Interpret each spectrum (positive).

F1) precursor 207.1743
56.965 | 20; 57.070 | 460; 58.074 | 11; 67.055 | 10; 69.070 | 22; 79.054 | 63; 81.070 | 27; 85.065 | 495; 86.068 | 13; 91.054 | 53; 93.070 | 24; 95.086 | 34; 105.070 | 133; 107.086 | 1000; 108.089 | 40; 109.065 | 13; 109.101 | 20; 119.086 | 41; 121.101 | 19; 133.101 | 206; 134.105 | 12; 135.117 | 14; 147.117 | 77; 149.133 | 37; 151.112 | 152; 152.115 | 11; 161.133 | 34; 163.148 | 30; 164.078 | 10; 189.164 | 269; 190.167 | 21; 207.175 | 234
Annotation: The ion is C14H23O+. RT = 225 s.
Peak formulas, by exact mass: 207.175: precursor; 189.164: C14H21+ loss of H2O; 151.112: C10H15O+ loss of C4H8; 119.086: C9H11+ loss of C5H12O; 107.086: C8H11+; 105.070: C8H9+; 91.054: C7H7+; 85.065: C5H9O+; 79.054: C6H7+; 57.070: C4H9+

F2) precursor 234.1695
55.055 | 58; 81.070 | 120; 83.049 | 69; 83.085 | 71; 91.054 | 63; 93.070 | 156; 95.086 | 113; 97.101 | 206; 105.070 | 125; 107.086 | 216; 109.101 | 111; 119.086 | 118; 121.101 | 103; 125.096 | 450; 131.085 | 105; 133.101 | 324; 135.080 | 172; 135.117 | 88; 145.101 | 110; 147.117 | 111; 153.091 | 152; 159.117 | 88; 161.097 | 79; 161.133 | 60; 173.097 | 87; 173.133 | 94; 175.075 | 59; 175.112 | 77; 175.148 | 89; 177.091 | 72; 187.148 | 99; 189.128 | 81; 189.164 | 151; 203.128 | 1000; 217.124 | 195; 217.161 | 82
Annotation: C11H24NO4+; most likely C11H20O4 as [M+NH4]+. No structure assigned. RT = 220 s.
Peak formulas, by exact mass: 203.128: C10H19O4+ loss of CH5N; 153.091: C9H13O2+ loss of C2H11NO2; 135.080: C9H11O+ loss of C2H13NO3; 125.096: C8H13O+; 119.086: C9H11+; 109.101: C8H13+; 107.086: C8H11+; 105.070: C8H9+; 97.101: C7H13+; 95.086: C7H11+; 93.070: C7H9+; 91.054: C7H7+; 83.085: C6H11+; 83.049: C5H7O+; 81.070: C6H9+; 55.055: C4H7+
Ranked candidates for C11H20O4 [M+NH4]+: Dimethyl azelate, COC(=O)CCCCCCCC(=O)OC 32%; none of these 68%

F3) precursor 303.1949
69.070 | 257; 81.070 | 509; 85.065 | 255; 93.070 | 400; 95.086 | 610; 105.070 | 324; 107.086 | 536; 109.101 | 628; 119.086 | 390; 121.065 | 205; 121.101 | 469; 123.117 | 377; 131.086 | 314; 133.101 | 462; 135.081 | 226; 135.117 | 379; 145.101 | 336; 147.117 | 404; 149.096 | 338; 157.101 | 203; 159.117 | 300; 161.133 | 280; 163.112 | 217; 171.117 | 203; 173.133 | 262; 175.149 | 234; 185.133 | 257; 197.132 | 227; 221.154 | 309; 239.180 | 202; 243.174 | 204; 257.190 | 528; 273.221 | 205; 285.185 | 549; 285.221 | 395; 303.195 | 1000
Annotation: The ion is C19H27O3+. RT = 225 s.
Peak formulas, by exact mass: 303.195: precursor; 285.185: C19H25O2+ loss of H2O; 257.190: C18H25O+ loss of CH2O2; 243.174: C17H23O+ loss of C2H4O2; 239.180: C18H23+ loss of CH2O2 + H2O; 221.154: C14H21O2+ loss of C5H6O; 197.132: C15H17+; 185.133: C14H17+; 175.149: C13H19+; 171.117: C13H15+; 163.112: C11H15O+; 161.133: C12H17+; 157.101: C12H13+; 149.096: C10H13O+; 135.081: C9H11O+; 121.065: C8H9O+; 119.086: C9H11+; 109.101: C8H13+; 107.086: C8H11+; 105.070: C8H9+; 95.086: C7H11+; 93.070: C7H9+; 85.065: C5H9O+; 81.070: C6H9+; 69.070: C5H9+

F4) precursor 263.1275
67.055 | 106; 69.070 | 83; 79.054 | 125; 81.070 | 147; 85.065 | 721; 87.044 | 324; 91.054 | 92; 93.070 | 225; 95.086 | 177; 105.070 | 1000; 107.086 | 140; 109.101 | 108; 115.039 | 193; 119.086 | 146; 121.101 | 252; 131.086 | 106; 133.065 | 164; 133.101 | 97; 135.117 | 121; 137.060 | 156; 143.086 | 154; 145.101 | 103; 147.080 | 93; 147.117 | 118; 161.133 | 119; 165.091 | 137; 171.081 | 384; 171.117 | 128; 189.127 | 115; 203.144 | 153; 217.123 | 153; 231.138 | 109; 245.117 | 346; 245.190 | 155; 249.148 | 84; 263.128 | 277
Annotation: The ion is C15H19O4+. RT = 224 s.
Peak formulas, by exact mass: 263.128: precursor; 245.117: C15H17O3+ loss of H2O; 217.123: C14H17O2+ loss of CH2O2; 189.127: C13H17O+ loss of C2H2O3; 171.117: C13H15+ loss of C2H4O4; 171.081: C12H11O+ loss of C3H8O3; 165.091: C10H13O2+ loss of C5H6O2; 161.133: C12H17+; 147.080: C10H11O+; 143.086: C11H11+; 137.060: C8H9O2+; 133.065: C9H9O+; 119.086: C9H11+; 115.039: C5H7O3+; 109.101: C8H13+; 107.086: C8H11+; 105.070: C8H9+; 95.086: C7H11+; 93.070: C7H9+; 91.054: C7H7+; 87.044: C4H7O2+; 85.065: C5H9O+; 81.070: C6H9+; 79.054: C6H7+; 69.070: C5H9+; 67.055: C5H7+

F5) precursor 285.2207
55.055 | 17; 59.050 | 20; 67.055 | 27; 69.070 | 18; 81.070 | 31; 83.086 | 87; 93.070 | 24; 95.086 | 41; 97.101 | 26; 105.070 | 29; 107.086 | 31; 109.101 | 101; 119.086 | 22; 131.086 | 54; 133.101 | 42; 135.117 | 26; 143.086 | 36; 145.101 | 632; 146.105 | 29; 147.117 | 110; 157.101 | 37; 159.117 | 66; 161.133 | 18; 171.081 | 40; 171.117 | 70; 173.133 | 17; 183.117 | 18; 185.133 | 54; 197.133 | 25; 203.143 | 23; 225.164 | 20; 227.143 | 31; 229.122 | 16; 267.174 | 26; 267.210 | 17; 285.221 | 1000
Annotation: The ion is C20H29O+. RT = 225 s.
Peak formulas, by exact mass: 285.221: precursor; 227.143: C16H19O+ loss of C4H10; 185.133: C14H17+; 171.117: C13H15+; 171.081: C12H11O+; 157.101: C12H13+; 143.086: C11H11+; 109.101: C8H13+; 107.086: C8H11+; 105.070: C8H9+; 97.101: C7H13+; 95.086: C7H11+; 83.086: C6H11+; 81.070: C6H9+; 67.055: C5H7+

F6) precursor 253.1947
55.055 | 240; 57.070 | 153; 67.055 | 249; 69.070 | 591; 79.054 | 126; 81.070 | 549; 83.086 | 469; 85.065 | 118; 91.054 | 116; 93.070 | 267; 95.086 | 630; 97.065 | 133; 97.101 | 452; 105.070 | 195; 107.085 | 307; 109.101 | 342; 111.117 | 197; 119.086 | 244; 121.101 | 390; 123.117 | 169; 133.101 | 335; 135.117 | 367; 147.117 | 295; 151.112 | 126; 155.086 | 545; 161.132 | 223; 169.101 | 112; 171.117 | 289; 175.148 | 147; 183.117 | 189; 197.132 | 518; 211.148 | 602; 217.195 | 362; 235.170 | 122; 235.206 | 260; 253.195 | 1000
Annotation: The ion is C19H25+. RT = 222 s.
Peak formulas, by exact mass: 253.195: precursor; 211.148: C16H19+ loss of C3H6; 197.132: C15H17+ loss of C4H8; 183.117: C14H15+ loss of C5H10; 175.148: C13H19+ loss of C6H6; 171.117: C13H15+ loss of C6H10; 169.101: C13H13+ loss of C6H12; 161.132: C12H17+ loss of C7H8; 155.086: C12H11+ loss of C7H14; 119.086: C9H11+; 111.117: C8H15+; 109.101: C8H13+; 107.085: C8H11+; 105.070: C8H9+; 97.101: C7H13+; 95.086: C7H11+; 93.070: C7H9+; 91.054: C7H7+; 83.086: C6H11+; 81.070: C6H9+; 79.054: C6H7+; 69.070: C5H9+; 67.055: C5H7+; 57.070: C4H9+; 55.055: C4H7+

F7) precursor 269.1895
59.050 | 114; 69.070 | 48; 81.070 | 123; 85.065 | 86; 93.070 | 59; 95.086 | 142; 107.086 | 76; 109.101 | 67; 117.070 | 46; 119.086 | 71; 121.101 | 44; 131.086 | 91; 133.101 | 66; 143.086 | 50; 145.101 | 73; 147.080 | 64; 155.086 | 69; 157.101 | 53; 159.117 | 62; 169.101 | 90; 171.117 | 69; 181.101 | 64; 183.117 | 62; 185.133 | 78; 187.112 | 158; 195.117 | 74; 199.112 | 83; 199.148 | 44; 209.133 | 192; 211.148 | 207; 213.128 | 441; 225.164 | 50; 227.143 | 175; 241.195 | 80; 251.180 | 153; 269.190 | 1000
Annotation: The ion is C19H25O+. RT = 223 s.
Peak formulas, by exact mass: 269.190: precursor; 251.180: C19H23+ loss of H2O; 241.195: C18H25+ loss of CO; 227.143: C16H19O+ loss of C3H6; 225.164: C17H21+ loss of C2H4O; 213.128: C15H17O+ loss of C4H8; 211.148: C16H19+ loss of C3H6O; 209.133: C16H17+ loss of C3H8O; 199.148: C15H19+ loss of C4H6O; 199.112: C14H15O+ loss of C5H10; 195.117: C15H15+ loss of C4H10O; 187.112: C13H15O+ loss of C6H10; 185.133: C14H17+ loss of C5H8O; 183.117: C14H15+ loss of C5H10O; 181.101: C14H13+ loss of C5H12O; 171.117: C13H15+ loss of C6H10O; 169.101: C13H13+; 157.101: C12H13+; 155.086: C12H11+; 147.080: C10H11O+; 143.086: C11H11+; 119.086: C9H11+; 117.070: C9H9+; 109.101: C8H13+; 107.086: C8H11+; 95.086: C7H11+; 93.070: C7H9+; 85.065: C5H9O+; 81.070: C6H9+; 69.070: C5H9+; 59.050: C3H7O+

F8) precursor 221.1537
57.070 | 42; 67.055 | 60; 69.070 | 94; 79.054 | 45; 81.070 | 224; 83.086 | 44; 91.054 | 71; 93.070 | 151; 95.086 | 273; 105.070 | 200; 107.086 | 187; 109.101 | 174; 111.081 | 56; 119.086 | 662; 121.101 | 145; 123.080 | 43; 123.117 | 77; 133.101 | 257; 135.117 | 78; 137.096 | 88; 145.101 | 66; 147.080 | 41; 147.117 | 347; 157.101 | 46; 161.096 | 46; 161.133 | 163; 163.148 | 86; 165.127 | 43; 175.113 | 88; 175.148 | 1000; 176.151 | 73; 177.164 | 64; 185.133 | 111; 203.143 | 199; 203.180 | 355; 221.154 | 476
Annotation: The ion is C14H21O2+. Possibly an in-source product of F3. RT = 223 s.
Peak formulas, by exact mass: 221.154: precursor; 203.143: C14H19O+ loss of H2O; 185.133: C14H17+ loss of 2 H2O; 177.164: C13H21+ loss of CO2; 175.148: C13H19+ loss of CH2O2; 165.127: C11H17O+ loss of C3H4O; 163.148: C12H19+ loss of C2H2O2; 161.133: C12H17+ loss of C2H4O2; 161.096: C11H13O+ loss of C3H8O; 157.101: C12H13+ loss of C2H8O2; 147.080: C10H11O+ loss of C4H10O; 137.096: C9H13O+ loss of C5H8O; 123.080: C8H11O+ loss of C6H10O; 119.086: C9H11+; 111.081: C7H11O+; 109.101: C8H13+; 107.086: C8H11+; 105.070: C8H9+; 95.086: C7H11+; 93.070: C7H9+; 91.054: C7H7+; 83.086: C6H11+; 81.070: C6H9+; 79.054: C6H7+; 69.070: C5H9+; 67.055: C5H7+; 57.070: C4H9+

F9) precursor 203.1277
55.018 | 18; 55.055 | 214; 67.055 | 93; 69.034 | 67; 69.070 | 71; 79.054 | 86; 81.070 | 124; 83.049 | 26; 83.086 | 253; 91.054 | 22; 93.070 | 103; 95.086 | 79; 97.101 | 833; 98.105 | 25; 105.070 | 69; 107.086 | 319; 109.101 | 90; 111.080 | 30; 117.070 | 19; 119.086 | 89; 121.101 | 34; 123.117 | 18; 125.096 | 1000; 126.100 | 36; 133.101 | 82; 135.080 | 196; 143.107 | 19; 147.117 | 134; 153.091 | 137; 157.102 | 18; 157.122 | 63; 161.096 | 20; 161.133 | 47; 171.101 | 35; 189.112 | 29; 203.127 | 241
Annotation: The ion is C10H19O4+. Possibly formed in the source. RT = 219 s.
Peak formulas, by exact mass: 203.127: precursor; 157.122: C9H17O2+ loss of CH2O2; 153.091: C9H13O2+ loss of CH6O2; 135.080: C9H11O+ loss of CH8O3; 125.096: C8H13O+ loss of C2H6O3; 119.086: C9H11+ loss of CH8O4; 109.101: C8H13+ loss of C2H6O4; 107.086: C8H11+ loss of C2H8O4; 105.070: C8H9+ loss of C2H10O4; 97.101: C7H13+; 95.086: C7H11+; 93.070: C7H9+; 83.086: C6H11+; 81.070: C6H9+; 79.054: C6H7+; 69.070: C5H9+; 69.034: C4H5O+; 67.055: C5H7+; 55.055: C4H7+

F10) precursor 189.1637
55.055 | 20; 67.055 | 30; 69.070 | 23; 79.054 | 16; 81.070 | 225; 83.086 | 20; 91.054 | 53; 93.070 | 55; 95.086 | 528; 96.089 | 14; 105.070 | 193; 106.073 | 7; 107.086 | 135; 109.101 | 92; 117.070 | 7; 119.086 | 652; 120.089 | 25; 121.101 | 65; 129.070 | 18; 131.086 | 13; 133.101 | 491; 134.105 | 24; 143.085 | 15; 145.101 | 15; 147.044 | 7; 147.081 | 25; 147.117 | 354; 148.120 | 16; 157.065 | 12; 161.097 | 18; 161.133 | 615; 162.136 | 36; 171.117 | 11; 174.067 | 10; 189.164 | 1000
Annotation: The ion is C14H21+. RT = 224 s.
Peak formulas, by exact mass: 189.164: precursor; 161.133: C12H17+ loss of C2H4; 119.086: C9H11+ loss of C5H10; 109.101: C8H13+ loss of C6H8; 107.086: C8H11+ loss of C6H10; 105.070: C8H9+ loss of C6H12; 95.086: C7H11+ loss of C7H10; 93.070: C7H9+ loss of C7H12; 91.054: C7H7+ loss of C7H14; 81.070: C6H9+; 67.055: C5H7+

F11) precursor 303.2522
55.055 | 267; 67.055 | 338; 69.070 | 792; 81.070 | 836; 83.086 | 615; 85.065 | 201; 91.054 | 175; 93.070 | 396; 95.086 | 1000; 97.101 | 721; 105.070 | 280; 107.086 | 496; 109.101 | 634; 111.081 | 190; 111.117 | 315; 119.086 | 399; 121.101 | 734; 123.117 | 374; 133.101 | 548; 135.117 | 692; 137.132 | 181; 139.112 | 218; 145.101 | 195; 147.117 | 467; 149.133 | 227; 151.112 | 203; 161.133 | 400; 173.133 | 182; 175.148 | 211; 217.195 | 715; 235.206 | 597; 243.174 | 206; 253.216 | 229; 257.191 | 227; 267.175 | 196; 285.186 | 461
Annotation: C17H35O4+; most likely C17H34O4 as [M+H]+. No structure assigned. RT = 223 s.
Peak formulas, by exact mass: 253.216: C16H29O2+ loss of CH6O2; 235.206: C16H27O+ loss of CH8O3; 217.195: C16H25+ loss of CH10O4; 161.133: C12H17+; 151.112: C10H15O+; 149.133: C11H17+; 139.112: C9H15O+; 137.132: C10H17+; 119.086: C9H11+; 111.117: C8H15+; 111.081: C7H11O+; 109.101: C8H13+; 107.086: C8H11+; 105.070: C8H9+; 97.101: C7H13+; 95.086: C7H11+; 93.070: C7H9+; 91.054: C7H7+; 85.065: C5H9O+; 83.086: C6H11+; 81.070: C6H9+; 69.070: C5H9+; 67.055: C5H7+; 55.055: C4H7+

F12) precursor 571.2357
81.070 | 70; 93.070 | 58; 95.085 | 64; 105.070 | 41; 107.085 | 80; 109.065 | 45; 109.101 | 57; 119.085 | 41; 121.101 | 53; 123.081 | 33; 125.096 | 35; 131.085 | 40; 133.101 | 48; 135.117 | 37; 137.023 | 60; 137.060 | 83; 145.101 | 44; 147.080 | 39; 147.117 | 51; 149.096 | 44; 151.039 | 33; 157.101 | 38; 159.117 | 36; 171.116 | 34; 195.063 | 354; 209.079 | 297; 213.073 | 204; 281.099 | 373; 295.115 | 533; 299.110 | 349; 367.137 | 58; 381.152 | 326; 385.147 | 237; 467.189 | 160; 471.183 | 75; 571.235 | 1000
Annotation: C25H40NaO13+; most likely C25H40O13 as [M+Na]+. No structure assigned. Likely class: Carboxylic acids and derivatives. RT = 221 s.
Peak formulas, by exact mass: 571.235: precursor; 471.183: C20H32NaO11+; 385.147: C16H26NaO9+; 381.152: C17H26NaO8+; 367.137: C16H24NaO8+; 299.110: C12H20NaO7+; 295.115: C13H20NaO6+; 281.099: C12H18NaO6+; 213.073: C8H14NaO5+; 209.079: C9H14NaO4+; 195.063: C8H12NaO4+; 171.116: C13H15+; 157.101: C12H13+; 151.039: C8H7O3+; 149.096: C10H13O+; 147.080: C10H11O+; 137.060: C8H9O2+; 137.023: C7H5O3+; 125.096: C8H13O+; 123.081: C8H11O+; 119.085: C9H11+; 109.101: C8H13+; 109.065: C7H9O+; 107.085: C8H11+; 105.070: C8H9+; 95.085: C7H11+; 93.070: C7H9+; 81.070: C6H9+
Ranked candidates for C25H40O13 [M+Na]+: CCC(O)C(=O)OC(CC)C(=O)OC(CC)C(=O)OC(CC)C(=O)OC(CC)C(=O)OC(CC)C(=O)OC 7%; COC(=O)CC(C)OC(=O)CC(C)OC(=O)CC(C)OC(=O)CC(C)OC(=O)CC(C)OC(=O)CC(C)O (in silico) 6%; none of these 87%

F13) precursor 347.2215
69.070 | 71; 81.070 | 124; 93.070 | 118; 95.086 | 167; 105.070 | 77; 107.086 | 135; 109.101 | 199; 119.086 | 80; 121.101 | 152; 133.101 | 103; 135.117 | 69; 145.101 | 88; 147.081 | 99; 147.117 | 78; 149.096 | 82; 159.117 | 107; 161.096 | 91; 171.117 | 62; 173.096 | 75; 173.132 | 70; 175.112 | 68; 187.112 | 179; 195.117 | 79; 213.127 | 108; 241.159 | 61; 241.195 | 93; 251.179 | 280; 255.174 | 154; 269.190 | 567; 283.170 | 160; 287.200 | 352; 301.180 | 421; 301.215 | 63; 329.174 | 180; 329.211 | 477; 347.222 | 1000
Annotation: C21H31O4+; most likely C21H30O4 as [M+H]+. No structure assigned. RT = 221 s.
Peak formulas, by exact mass: 347.222: precursor; 329.211: C21H29O3+ loss of H2O; 301.215: C20H29O2+ loss of CH2O2; 301.180: C19H25O3+ loss of C2H6O; 287.200: C19H27O2+ loss of C2H4O2; 283.170: C19H23O2+ loss of C2H8O2; 269.190: C19H25O+ loss of C2H6O3; 255.174: C18H23O+ loss of C3H8O3; 251.179: C19H23+ loss of C2H8O4; 241.195: C18H25+; 241.159: C17H21O+; 213.127: C15H17O+; 187.112: C13H15O+; 175.112: C12H15O+; 173.096: C12H13O+; 171.117: C13H15+; 161.096: C11H13O+; 149.096: C10H13O+; 147.081: C10H11O+; 119.086: C9H11+; 109.101: C8H13+; 107.086: C8H11+; 105.070: C8H9+; 95.086: C7H11+; 93.070: C7H9+; 81.070: C6H9+; 69.070: C5H9+

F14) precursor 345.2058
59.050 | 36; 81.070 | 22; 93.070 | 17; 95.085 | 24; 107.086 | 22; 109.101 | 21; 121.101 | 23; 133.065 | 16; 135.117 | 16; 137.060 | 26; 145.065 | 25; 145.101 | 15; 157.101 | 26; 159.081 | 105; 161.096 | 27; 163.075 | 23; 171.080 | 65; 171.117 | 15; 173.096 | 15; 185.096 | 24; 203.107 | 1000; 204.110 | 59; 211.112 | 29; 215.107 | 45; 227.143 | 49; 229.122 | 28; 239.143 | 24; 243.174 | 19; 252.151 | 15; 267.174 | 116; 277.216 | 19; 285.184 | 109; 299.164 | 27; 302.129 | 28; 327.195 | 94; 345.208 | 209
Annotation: The ion is C21H29O4+. Likely class: Prenol lipids. RT = 224 s.
Peak formulas, by exact mass: 345.208: precursor; 327.195: C21H27O3+ loss of H2O; 285.184: C19H25O2+ loss of C2H4O2; 267.174: C19H23O+ loss of C2H6O3; 227.143: C16H19O+; 215.107: C14H15O2+; 203.107: C13H15O2+; 171.080: C12H11O+; 159.081: C11H11O+

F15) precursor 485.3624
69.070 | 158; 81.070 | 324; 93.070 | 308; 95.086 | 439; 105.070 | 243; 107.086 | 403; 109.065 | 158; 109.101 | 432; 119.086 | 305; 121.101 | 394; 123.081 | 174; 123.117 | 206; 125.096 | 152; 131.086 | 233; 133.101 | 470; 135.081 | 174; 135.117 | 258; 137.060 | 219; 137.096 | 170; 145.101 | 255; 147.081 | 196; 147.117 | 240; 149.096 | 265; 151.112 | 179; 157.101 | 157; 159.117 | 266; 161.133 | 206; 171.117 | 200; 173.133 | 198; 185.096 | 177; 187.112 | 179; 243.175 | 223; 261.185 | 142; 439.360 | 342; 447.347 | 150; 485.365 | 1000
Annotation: C31H48O4, [M+H]+: COC(=O)C1(C)CCC2(C)CCC3(C)C(=C2C1)CC(=O)C1C2(C)CCC(O)C(C)(C)C2CCC13C or an isomer (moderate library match). The isomer Methyl glycyrrhetinate (COC(=O)C1(C)CCC2(C)CCC3(C)C(=CC(=O)C4C5(C)CCC(O)C(C)(C)C5CCC43C)C2C1) fits about as well. RT = 222 s.
Peak formulas, by exact mass: 485.365: precursor; 171.117: C13H15+; 161.133: C12H17+; 157.101: C12H13+; 149.096: C10H13O+; 135.081: C9H11O+; 123.081: C8H11O+; 119.086: C9H11+; 109.101: C8H13+; 109.065: C7H9O+; 107.086: C8H11+; 105.070: C8H9+; 95.086: C7H11+; 93.070: C7H9+; 81.070: C6H9+; 69.070: C5H9+

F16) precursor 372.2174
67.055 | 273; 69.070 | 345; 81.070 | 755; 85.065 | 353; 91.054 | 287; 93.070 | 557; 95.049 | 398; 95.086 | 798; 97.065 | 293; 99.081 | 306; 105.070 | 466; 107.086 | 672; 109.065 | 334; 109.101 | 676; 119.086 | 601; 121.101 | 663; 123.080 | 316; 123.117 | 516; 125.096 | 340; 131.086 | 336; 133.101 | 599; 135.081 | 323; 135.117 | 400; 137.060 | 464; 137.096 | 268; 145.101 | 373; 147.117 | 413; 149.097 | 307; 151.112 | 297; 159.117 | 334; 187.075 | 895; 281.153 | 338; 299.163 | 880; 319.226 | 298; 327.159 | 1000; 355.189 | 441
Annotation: Tentative composition C22H30NO4+. RT = 224 s.
Peak formulas, by exact mass: 355.189: C22H27O4+ loss of NH3; 327.159: C20H23O4+ loss of C2H7N; 299.163: C19H23O3+ loss of C3H7NO; 281.153: C19H21O2+ loss of C3H9NO2; 187.075: C12H11O2+; 151.112: C10H15O+; 149.097: C10H13O+; 137.096: C9H13O+; 137.060: C8H9O2+; 135.081: C9H11O+; 125.096: C8H13O+; 123.080: C8H11O+; 119.086: C9H11+; 109.101: C8H13+; 109.065: C7H9O+; 107.086: C8H11+; 105.070: C8H9+; 99.081: C6H11O+; 97.065: C6H9O+; 95.086: C7H11+; 95.049: C6H7O+; 93.070: C7H9+; 91.054: C7H7+; 85.065: C5H9O+; 81.070: C6H9+; 69.070: C5H9+; 67.055: C5H7+

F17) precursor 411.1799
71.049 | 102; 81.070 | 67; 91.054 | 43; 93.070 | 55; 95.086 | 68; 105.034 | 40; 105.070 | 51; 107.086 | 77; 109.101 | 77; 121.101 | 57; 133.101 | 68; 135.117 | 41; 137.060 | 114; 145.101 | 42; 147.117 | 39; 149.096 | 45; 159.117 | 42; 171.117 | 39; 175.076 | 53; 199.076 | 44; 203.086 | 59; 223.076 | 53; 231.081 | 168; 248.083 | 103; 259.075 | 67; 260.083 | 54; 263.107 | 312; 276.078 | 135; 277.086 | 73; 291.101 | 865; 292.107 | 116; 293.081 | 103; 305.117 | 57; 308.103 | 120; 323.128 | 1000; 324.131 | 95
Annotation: The ion is C24H27O6+. RT = 218 s.
Peak formulas, by exact mass: 323.128: C20H19O4+ loss of C4H8O2; 308.103: C19H16O4+•; 305.117: C20H17O3+; 293.081: C18H13O4+; 291.101: C19H15O3+; 277.086: C18H13O3+; 276.078: C18H12O3+•; 263.107: C18H15O2+; 248.083: C17H12O2+•; 231.081: C17H11O+; 223.076: C15H11O2+; 203.086: C16H11+; 199.076: C13H11O2+; 175.076: C11H11O2+; 149.096: C10H13O+; 137.060: C8H9O2+; 109.101: C8H13+; 107.086: C8H11+; 105.070: C8H9+; 105.034: C7H5O+; 95.086: C7H11+; 93.070: C7H9+; 91.054: C7H7+; 81.070: C6H9+; 71.049: C4H7O+

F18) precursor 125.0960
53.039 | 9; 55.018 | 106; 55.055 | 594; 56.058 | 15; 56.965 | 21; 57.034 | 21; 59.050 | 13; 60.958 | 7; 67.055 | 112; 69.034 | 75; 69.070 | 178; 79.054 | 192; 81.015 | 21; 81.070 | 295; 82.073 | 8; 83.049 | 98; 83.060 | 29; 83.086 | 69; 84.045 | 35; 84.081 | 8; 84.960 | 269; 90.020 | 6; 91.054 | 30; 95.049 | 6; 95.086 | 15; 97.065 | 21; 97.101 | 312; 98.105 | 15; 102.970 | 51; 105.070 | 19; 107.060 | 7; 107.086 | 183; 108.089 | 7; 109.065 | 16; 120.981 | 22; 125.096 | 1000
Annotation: The ion is C8H13O+. Possibly formed in the source. May be an in-source fragment of F15. RT = 219 s.
Peak formulas, by exact mass: 125.096: precursor; 107.086: C8H11+ loss of H2O; 97.101: C7H13+ loss of CO; 91.054: C7H7+ loss of CH6O; 83.086: C6H11+ loss of C2H2O; 83.049: C5H7O+ loss of C3H6; 81.070: C6H9+ loss of C2H4O; 79.054: C6H7+ loss of C2H6O; 69.070: C5H9+ loss of C3H4O; 69.034: C4H5O+ loss of C4H8; 67.055: C5H7+ loss of C3H6O; 55.055: C4H7+ loss of C4H6O; 55.018: C3H3O+ loss of C5H10

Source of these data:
Source given for the study: environmental samples
MS platform: Q Exactive
Preparation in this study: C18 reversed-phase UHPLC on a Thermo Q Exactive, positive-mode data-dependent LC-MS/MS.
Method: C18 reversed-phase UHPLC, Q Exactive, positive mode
Study: EMP 500 Metabolomics
